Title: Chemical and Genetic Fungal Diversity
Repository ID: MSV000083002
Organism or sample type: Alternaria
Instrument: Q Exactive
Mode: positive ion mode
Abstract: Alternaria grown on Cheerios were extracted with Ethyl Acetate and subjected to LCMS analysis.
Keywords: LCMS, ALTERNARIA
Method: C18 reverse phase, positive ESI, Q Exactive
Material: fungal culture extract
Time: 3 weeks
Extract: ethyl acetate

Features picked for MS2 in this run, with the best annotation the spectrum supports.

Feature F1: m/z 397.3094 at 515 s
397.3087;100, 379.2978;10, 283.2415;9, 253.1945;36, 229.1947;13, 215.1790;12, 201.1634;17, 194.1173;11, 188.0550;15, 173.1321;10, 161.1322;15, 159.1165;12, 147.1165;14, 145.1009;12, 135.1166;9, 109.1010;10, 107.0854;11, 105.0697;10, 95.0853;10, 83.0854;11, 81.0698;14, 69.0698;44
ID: The ion is best explained as C27H41O2+.
Assigned peaks: 397.3087 = precursor | 379.2978 = C27H39O+ (loss of H2O) | 283.2415 = C21H31+ | 253.1945 = C19H25+ | 229.1947 = C17H25+ | 215.1790 = C16H23+ | 201.1634 = C15H21+ | 173.1321 = C13H17+ | 161.1322 = C12H17+ | 159.1165 = C12H15+ | 147.1165 = C11H15+ | 145.1009 = C11H13+ | 135.1166 = C10H15+ | 109.1010 = C8H13+ | 107.0854 = C8H11+ | 105.0697 = C8H9+ | 95.0853 = C7H11+ | 83.0854 = C6H11+ | 81.0698 = C6H9+ | 69.0698 = C5H9+

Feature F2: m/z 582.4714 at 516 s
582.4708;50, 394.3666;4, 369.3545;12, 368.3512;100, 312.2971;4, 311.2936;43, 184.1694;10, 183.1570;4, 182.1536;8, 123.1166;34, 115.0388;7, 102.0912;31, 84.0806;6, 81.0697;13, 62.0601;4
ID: The ion is C34H64NO6+.
Assigned peaks: 582.4708 = precursor | 394.3666 = C25H48NO2+ | 368.3512 = C23H46NO2+ | 311.2936 = C20H39O2+ | 184.1694 = C11H22NO+ | 182.1536 = C11H20NO+ | 123.1166 = C9H15+ | 115.0388 = C5H7O3+ | 102.0912 = C5H12NO+ | 84.0806 = C5H10N+ | 81.0697 = C6H9+

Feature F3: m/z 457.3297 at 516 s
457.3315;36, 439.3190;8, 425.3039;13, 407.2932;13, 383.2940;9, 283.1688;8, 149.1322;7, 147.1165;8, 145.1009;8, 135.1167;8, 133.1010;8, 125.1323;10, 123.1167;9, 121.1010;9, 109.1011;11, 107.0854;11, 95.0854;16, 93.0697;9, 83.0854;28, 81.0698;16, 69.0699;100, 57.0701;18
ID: Ion C29H45O4+, likely [M+H]+ of C29H44O4; structure open.
Assigned peaks: 457.3315 = precursor | 439.3190 = C29H43O3+ (loss of H2O) | 425.3039 = C28H41O3+ (loss of CH4O) | 407.2932 = C28H39O2+ (loss of CH6O2) | 383.2940 = C26H39O2+ (loss of C3H6O2) | 283.1688 = C19H23O2+ | 149.1322 = C11H17+ | 147.1165 = C11H15+ | 145.1009 = C11H13+ | 135.1167 = C10H15+ | 133.1010 = C10H13+ | 125.1323 = C9H17+ | 123.1167 = C9H15+ | 109.1011 = C8H13+ | 107.0854 = C8H11+ | 95.0854 = C7H11+ | 93.0697 = C7H9+ | 83.0854 = C6H11+ | 81.0698 = C6H9+ | 69.0699 = C5H9+ | 57.0701 = C4H9+
Structure candidates for C29H44O4 [M+H]+, most likely first: Calvatianone, COC(=O)CC12OC3=CC(=O)CCC3(C)C1CCC1(C)C(C(C)C=CC(C)C(C)C)CCC12 (0.38) | CCC(C=CC(C)C1CCC2C3CC=C4C(=O)C(O)(C(=O)OC)CC4C3CCC12C)C(C)C (0.13) | none of these (0.49)

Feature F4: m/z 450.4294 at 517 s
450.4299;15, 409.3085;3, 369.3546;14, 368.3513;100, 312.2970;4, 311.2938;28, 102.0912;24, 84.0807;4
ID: The ion is C29H56NO2+.
Assigned peaks: 450.4299 = precursor | 368.3513 = C23H46NO2+ (loss of C6H10) | 311.2938 = C20H39O2+ | 102.0912 = C5H12NO+ | 84.0807 = C5H10N+

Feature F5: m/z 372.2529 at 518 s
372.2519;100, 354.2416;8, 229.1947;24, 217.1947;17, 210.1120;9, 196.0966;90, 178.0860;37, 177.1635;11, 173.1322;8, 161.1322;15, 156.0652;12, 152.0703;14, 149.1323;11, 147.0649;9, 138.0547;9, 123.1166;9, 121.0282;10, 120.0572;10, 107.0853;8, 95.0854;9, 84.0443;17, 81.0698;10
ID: Ion C23H34NO3+, likely [M+H]+ of C23H33NO3; structure open.
Assigned peaks: 372.2519 = precursor | 354.2416 = C23H32NO2+ (loss of H2O) | 229.1947 = C17H25+ | 217.1947 = C16H25+ | 210.1120 = C11H16NO3+ | 196.0966 = C10H14NO3+ | 178.0860 = C10H12NO2+ | 177.1635 = C13H21+ | 173.1322 = C13H17+ | 161.1322 = C12H17+ | 156.0652 = C7H10NO3+ | 152.0703 = C8H10NO2+ | 149.1323 = C11H17+ | 138.0547 = C7H8NO2+ | 123.1166 = C9H15+ | 121.0282 = C7H5O2+ | 120.0572 = C8H8O+• | 107.0853 = C8H11+ | 95.0854 = C7H11+ | 84.0443 = C4H6NO+ | 81.0698 = C6H9+

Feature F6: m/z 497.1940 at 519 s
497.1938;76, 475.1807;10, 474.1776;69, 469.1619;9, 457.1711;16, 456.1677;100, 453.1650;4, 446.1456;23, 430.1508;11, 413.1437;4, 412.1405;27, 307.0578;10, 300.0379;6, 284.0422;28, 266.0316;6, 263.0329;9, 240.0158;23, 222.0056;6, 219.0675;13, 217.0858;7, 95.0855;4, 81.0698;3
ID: Unassigned.

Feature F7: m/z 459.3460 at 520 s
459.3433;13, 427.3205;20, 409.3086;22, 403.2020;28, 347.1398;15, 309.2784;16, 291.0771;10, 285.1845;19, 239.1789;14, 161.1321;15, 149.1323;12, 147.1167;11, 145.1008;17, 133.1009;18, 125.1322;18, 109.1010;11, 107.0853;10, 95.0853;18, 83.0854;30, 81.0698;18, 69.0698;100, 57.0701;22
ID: The ion is C29H47O4+.
Assigned peaks: 459.3433 = precursor | 427.3205 = C28H43O3+ (loss of CH4O) | 409.3086 = C28H41O2+ (loss of CH6O2) | 309.2784 = C20H37O2+ | 285.1845 = C19H25O2+ | 239.1789 = C18H23+ | 161.1321 = C12H17+ | 149.1323 = C11H17+ | 147.1167 = C11H15+ | 145.1008 = C11H13+ | 133.1009 = C10H13+ | 125.1322 = C9H17+ | 109.1010 = C8H13+ | 107.0853 = C8H11+ | 95.0853 = C7H11+ | 83.0854 = C6H11+ | 81.0698 = C6H9+ | 69.0698 = C5H9+ | 57.0701 = C4H9+

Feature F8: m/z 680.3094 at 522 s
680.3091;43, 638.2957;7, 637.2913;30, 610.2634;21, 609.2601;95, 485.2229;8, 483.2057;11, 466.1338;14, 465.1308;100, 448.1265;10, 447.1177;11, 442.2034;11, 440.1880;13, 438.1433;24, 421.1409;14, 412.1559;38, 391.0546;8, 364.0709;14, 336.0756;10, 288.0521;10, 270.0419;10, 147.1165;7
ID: Unassigned.

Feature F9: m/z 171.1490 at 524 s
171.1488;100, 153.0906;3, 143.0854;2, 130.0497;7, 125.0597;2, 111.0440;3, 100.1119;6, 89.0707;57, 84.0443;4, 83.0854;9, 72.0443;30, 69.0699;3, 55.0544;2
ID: Ion C9H19N2O+, likely [M+H]+ of C9H18N2O; structure open.
Assigned peaks: 171.1488 = precursor | 100.1119 = C6H14N+ (loss of C3H5NO) | 89.0707 = C3H9N2O+ (loss of C6H10) | 84.0443 = C4H6NO+ (loss of C5H13N) | 83.0854 = C6H11+ (loss of C3H8N2O) | 72.0443 = C3H6NO+ (loss of C6H13N) | 69.0699 = C5H9+ | 55.0544 = C4H7+
Structure candidates for C9H18N2O [M+H]+, most likely first: 3-Cyclohexyl-1,1-dimethylurea, CN(C)C(=O)NC1CCCCC1 (0.14) | none of these (0.86)

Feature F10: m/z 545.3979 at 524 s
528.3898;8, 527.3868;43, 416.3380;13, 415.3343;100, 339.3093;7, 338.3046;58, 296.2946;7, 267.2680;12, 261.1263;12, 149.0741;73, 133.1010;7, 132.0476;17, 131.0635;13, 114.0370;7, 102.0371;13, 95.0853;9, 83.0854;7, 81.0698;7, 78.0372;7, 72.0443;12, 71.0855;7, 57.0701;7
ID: Ion C29H57N2O5S+, likely [M+H]+ of C29H56N2O5S; structure open. Likely class: Fatty Acyls.
Assigned peaks: 527.3868 = C29H55N2O4S+ (loss of H2O) | 415.3343 = C23H47N2O2S+ | 338.3046 = C21H40NO2+ | 296.2946 = C19H38NO+ | 267.2680 = C18H35O+ | 149.0741 = C5H13N2OS+ | 133.1010 = C10H13+ | 132.0476 = C5H10NOS+ | 131.0635 = C5H11N2S+ | 114.0370 = C5H8NS+ | 102.0371 = C4H8NS+ | 95.0853 = C7H11+ | 83.0854 = C6H11+ | 81.0698 = C6H9+ | 78.0372 = C2H8NS+ | 72.0443 = C3H6NO+ | 71.0855 = C5H11+ | 57.0701 = C4H9+
Structure candidates for C29H56N2O5S [M+H]+, most likely first: CCCCCCCCCCCCCCCCCC(=O)SCCNC(=O)CCNC(=O)C(O)C(C)(C)CO (in silico) (0.21) | none of these (0.79)

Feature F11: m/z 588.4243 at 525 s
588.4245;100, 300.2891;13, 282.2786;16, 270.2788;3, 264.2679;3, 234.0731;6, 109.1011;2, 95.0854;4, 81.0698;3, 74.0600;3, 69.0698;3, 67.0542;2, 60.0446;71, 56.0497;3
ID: Ion formula probably C35H58NO6+.
Assigned peaks: 588.4245 = precursor | 300.2891 = C18H38NO2+ | 282.2786 = C18H36NO+ | 264.2679 = C18H34N+ | 95.0854 = C7H11+ | 81.0698 = C6H9+ | 74.0600 = C3H8NO+ | 69.0698 = C5H9+ | 60.0446 = C2H6NO+

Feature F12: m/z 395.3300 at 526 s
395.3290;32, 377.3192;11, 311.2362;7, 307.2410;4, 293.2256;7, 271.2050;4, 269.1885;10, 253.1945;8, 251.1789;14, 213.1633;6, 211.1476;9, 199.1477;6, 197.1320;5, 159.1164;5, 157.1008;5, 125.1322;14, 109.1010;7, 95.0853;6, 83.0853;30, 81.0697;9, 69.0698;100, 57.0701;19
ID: Ion C28H43O+, likely [M+H]+ of C28H42O; structure open. Likely class: Steroids and steroid derivatives.
Assigned peaks: 395.3290 = precursor | 377.3192 = C28H41+ (loss of H2O) | 311.2362 = C22H31O+ (loss of C6H12) | 307.2410 = C23H31+ (loss of C5H12O) | 293.2256 = C22H29+ | 271.2050 = C19H27O+ | 269.1885 = C19H25O+ | 253.1945 = C19H25+ | 251.1789 = C19H23+ | 213.1633 = C16H21+ | 211.1476 = C16H19+ | 199.1477 = C15H19+ | 197.1320 = C15H17+ | 159.1164 = C12H15+ | 157.1008 = C12H13+ | 125.1322 = C9H17+ | 109.1010 = C8H13+ | 95.0853 = C7H11+ | 83.0853 = C6H11+ | 81.0697 = C6H9+ | 69.0698 = C5H9+ | 57.0701 = C4H9+
Structure candidates, most likely first: CC(C)C(C)C=CC(C)C1CC=C2C3=C(CCC21C)C1(C)CCC(O)CC1=CC3 as [M+H]+ (0.34) | Cerevisterol, CC(C)C(C)C=CC(C)C1CCC2C3=CC(O)C4(O)CC(O)CCC4(C)C3CCC21C as [M+H-2H2O]+ (0.14) | none of these (0.52)

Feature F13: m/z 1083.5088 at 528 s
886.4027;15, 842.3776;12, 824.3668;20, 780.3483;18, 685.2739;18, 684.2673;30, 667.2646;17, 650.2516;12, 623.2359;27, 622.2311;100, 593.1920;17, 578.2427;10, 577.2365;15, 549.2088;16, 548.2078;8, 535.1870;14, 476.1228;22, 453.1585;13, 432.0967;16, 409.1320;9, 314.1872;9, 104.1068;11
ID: No annotation.

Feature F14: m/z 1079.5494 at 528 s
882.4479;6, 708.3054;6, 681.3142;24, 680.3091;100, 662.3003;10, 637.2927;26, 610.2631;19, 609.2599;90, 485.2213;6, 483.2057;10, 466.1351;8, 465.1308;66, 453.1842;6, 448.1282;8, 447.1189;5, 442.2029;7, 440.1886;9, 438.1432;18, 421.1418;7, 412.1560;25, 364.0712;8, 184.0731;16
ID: Not annotated.

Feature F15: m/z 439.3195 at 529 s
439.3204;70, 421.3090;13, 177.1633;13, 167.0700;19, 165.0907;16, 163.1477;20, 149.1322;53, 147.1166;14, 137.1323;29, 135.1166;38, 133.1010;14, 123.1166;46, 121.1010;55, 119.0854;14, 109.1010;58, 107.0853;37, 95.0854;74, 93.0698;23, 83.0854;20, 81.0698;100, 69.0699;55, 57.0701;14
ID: The ion is C29H43O3+. Likely class: Prenol lipids.
Assigned peaks: 439.3204 = precursor | 421.3090 = C29H41O2+ (loss of H2O) | 177.1633 = C13H21+ | 167.0700 = C9H11O3+ | 165.0907 = C10H13O2+ | 163.1477 = C12H19+ | 149.1322 = C11H17+ | 147.1166 = C11H15+ | 137.1323 = C10H17+ | 135.1166 = C10H15+ | 133.1010 = C10H13+ | 123.1166 = C9H15+ | 119.0854 = C9H11+ | 109.1010 = C8H13+ | 107.0853 = C8H11+ | 95.0854 = C7H11+ | 93.0698 = C7H9+ | 83.0854 = C6H11+ | 81.0698 = C6H9+ | 69.0699 = C5H9+ | 57.0701 = C4H9+

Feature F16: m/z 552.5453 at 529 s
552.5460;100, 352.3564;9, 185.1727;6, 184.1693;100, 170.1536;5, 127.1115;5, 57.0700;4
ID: Ion C34H70N3O2+, likely [M+H]+ of C34H69N3O2; structure open. Likely class: Fatty Acyls.
Assigned peaks: 552.5460 = precursor | 352.3564 = C23H46NO+ | 184.1693 = C11H22NO+ | 170.1536 = C10H20NO+ | 127.1115 = C8H15O+

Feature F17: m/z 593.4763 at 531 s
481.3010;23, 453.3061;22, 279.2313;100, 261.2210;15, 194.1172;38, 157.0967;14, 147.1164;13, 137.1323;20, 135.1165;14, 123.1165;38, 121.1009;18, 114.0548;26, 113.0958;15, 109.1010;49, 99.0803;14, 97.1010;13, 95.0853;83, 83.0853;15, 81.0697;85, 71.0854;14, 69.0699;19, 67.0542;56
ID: The ion is C36H65O6+.
Assigned peaks: 279.2313 = C18H31O2+ | 261.2210 = C18H29O+ | 147.1164 = C11H15+ | 137.1323 = C10H17+ | 135.1165 = C10H15+ | 123.1165 = C9H15+ | 113.0958 = C7H13O+ | 109.1010 = C8H13+ | 99.0803 = C6H11O+ | 97.1010 = C7H13+ | 95.0853 = C7H11+ | 83.0853 = C6H11+ | 81.0697 = C6H9+ | 71.0854 = C5H11+ | 69.0699 = C5H9+ | 67.0542 = C5H7+

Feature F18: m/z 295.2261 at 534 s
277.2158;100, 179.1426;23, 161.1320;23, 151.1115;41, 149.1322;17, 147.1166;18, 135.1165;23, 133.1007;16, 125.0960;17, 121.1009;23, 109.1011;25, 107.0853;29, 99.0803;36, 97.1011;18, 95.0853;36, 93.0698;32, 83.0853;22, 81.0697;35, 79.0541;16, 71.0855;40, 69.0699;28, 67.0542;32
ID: The ion is C18H31O3+. May be an in-source fragment.
Assigned peaks: 277.2158 = C18H29O2+ (loss of H2O) | 179.1426 = C12H19O+ | 161.1320 = C12H17+ | 151.1115 = C10H15O+ | 149.1322 = C11H17+ | 147.1166 = C11H15+ | 135.1165 = C10H15+ | 133.1007 = C10H13+ | 125.0960 = C8H13O+ | 109.1011 = C8H13+ | 107.0853 = C8H11+ | 99.0803 = C6H11O+ | 97.1011 = C7H13+ | 95.0853 = C7H11+ | 93.0698 = C7H9+ | 83.0853 = C6H11+ | 81.0697 = C6H9+ | 79.0541 = C6H7+ | 71.0855 = C5H11+ | 69.0699 = C5H9+ | 67.0542 = C5H7+

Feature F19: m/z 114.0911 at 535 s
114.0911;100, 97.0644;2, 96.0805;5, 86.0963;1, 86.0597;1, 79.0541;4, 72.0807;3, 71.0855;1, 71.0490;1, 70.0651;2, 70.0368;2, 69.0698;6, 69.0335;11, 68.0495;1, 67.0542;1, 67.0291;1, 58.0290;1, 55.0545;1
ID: The ion is C6H12NO+.
Assigned peaks: 114.0911 = precursor | 97.0644 = C6H9O+ (loss of NH3) | 96.0805 = C6H10N+ (loss of H2O) | 86.0963 = C5H12N+ (loss of CO) | 86.0597 = C4H8NO+ (loss of C2H4) | 79.0541 = C6H7+ (loss of H2O + NH3) | 72.0807 = C4H10N+ (loss of C2H2O) | 71.0855 = C5H11+ (loss of HNCO) | 71.0490 = C4H7O+ (loss of C2H5N) | 70.0651 = C4H8N+ (loss of C2H4O) | 69.0698 = C5H9+ (loss of CH3NO) | 69.0335 = C4H5O+ (loss of C2H7N) | 68.0495 = C4H6N+ (loss of C2H6O) | 67.0542 = C5H7+ (loss of CH5NO) | 58.0290 = C2H4NO+ (loss of C4H8) | 55.0545 = C4H7+ (loss of C2H5NO)

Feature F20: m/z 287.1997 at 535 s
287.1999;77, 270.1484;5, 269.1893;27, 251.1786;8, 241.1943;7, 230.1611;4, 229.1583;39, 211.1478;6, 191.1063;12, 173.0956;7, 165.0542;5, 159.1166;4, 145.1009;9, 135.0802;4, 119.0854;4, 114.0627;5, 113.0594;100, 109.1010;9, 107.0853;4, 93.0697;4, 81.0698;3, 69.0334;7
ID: The ion is C19H27O2+.
Assigned peaks: 287.1999 = precursor | 269.1893 = C19H25O+ (loss of H2O) | 251.1786 = C19H23+ (loss of 2 H2O) | 241.1943 = C18H25+ (loss of CH2O2) | 229.1583 = C16H21O+ (loss of C3H6O) | 211.1478 = C16H19+ (loss of C3H8O2) | 191.1063 = C12H15O2+ (loss of C7H12) | 173.0956 = C12H13O+ | 159.1166 = C12H15+ | 145.1009 = C11H13+ | 119.0854 = C9H11+ | 113.0594 = C6H9O2+ | 109.1010 = C8H13+ | 107.0853 = C8H11+ | 69.0334 = C4H5O+

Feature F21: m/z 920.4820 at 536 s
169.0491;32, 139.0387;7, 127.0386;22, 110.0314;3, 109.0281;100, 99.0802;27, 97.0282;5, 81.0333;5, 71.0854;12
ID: Ion C44H74NO19+, likely [M+NH4]+ of C44H70O19; structure open. Likely class: Saccharolipids.
Assigned peaks: 169.0491 = C8H9O4+ | 139.0387 = C7H7O3+ | 127.0386 = C6H7O3+ | 109.0281 = C6H5O2+ | 99.0802 = C6H11O+ | 97.0282 = C5H5O2+ | 81.0333 = C5H5O+ | 71.0854 = C5H11+

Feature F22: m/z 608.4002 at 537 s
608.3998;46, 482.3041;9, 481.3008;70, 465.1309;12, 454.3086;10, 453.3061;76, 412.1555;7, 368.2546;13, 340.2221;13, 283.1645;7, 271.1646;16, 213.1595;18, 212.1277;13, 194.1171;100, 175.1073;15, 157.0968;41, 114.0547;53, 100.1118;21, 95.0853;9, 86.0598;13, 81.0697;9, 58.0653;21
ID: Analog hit: Destruxin B | CCC(C)C1NC(=O)C2CCCN2C(=O)C(CC(C)C)OC(=O)CCNC(=O)C(C)N(C)C(=O)C(C(C)C)N(C)C1=O | [M+H]+ | delta +14.0157 | +CH2. Ion C31H54N5O7+, neutral C31H53N5O7. Most simply one more CH2 (methylated form or homolog), position undetermined. The link is tentative.
Assigned peaks: 608.3998 = precursor | 481.3008 = C24H41N4O6+ | 453.3061 = C23H41N4O5+ | 368.2546 = C19H34N3O4+ | 340.2221 = C17H30N3O4+ | 271.1646 = C13H23N2O4+ | 213.1595 = C11H21N2O2+ | 212.1277 = C11H18NO3+ | 194.1171 = C11H16NO2+ | 175.1073 = C7H15N2O3+ | 157.0968 = C7H13N2O2+ | 114.0547 = C5H8NO2+ | 100.1118 = C6H14N+ | 86.0598 = C4H8NO+ | 58.0653 = C3H8N+

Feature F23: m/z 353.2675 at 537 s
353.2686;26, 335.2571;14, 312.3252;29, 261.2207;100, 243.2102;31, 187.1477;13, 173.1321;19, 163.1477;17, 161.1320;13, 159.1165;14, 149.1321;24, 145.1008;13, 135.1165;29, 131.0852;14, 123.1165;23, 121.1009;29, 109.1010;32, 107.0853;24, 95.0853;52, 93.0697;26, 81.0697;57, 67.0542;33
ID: The ion is C21H37O4+. Likely class: Fatty Acyls.
Assigned peaks: 353.2686 = precursor | 335.2571 = C21H35O3+ (loss of H2O) | 261.2207 = C18H29O+ (loss of C3H8O3) | 243.2102 = C18H27+ | 187.1477 = C14H19+ | 173.1321 = C13H17+ | 163.1477 = C12H19+ | 161.1320 = C12H17+ | 159.1165 = C12H15+ | 149.1321 = C11H17+ | 145.1008 = C11H13+ | 135.1165 = C10H15+ | 131.0852 = C10H11+ | 123.1165 = C9H15+ | 109.1010 = C8H13+ | 107.0853 = C8H11+ | 95.0853 = C7H11+ | 93.0697 = C7H9+ | 81.0697 = C6H9+ | 67.0542 = C5H7+

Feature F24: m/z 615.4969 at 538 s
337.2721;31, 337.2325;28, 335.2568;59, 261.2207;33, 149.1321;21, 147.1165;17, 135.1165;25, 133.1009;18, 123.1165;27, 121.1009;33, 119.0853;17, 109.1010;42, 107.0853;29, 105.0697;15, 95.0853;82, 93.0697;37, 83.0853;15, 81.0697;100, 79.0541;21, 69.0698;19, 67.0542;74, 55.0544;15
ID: The ion is C39H67O5+. Likely class: Glycerolipids.
Assigned peaks: 337.2721 = C21H37O3+ | 335.2568 = C21H35O3+ | 261.2207 = C18H29O+ | 149.1321 = C11H17+ | 147.1165 = C11H15+ | 135.1165 = C10H15+ | 133.1009 = C10H13+ | 123.1165 = C9H15+ | 119.0853 = C9H11+ | 109.1010 = C8H13+ | 107.0853 = C8H11+ | 105.0697 = C8H9+ | 95.0853 = C7H11+ | 93.0697 = C7H9+ | 83.0853 = C6H11+ | 81.0697 = C6H9+ | 79.0541 = C6H7+ | 69.0698 = C5H9+ | 67.0542 = C5H7+ | 55.0544 = C4H7+

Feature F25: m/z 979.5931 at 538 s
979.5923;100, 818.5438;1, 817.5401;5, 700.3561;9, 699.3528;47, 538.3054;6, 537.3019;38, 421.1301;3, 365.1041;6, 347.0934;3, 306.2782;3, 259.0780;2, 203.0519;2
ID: Unassigned.
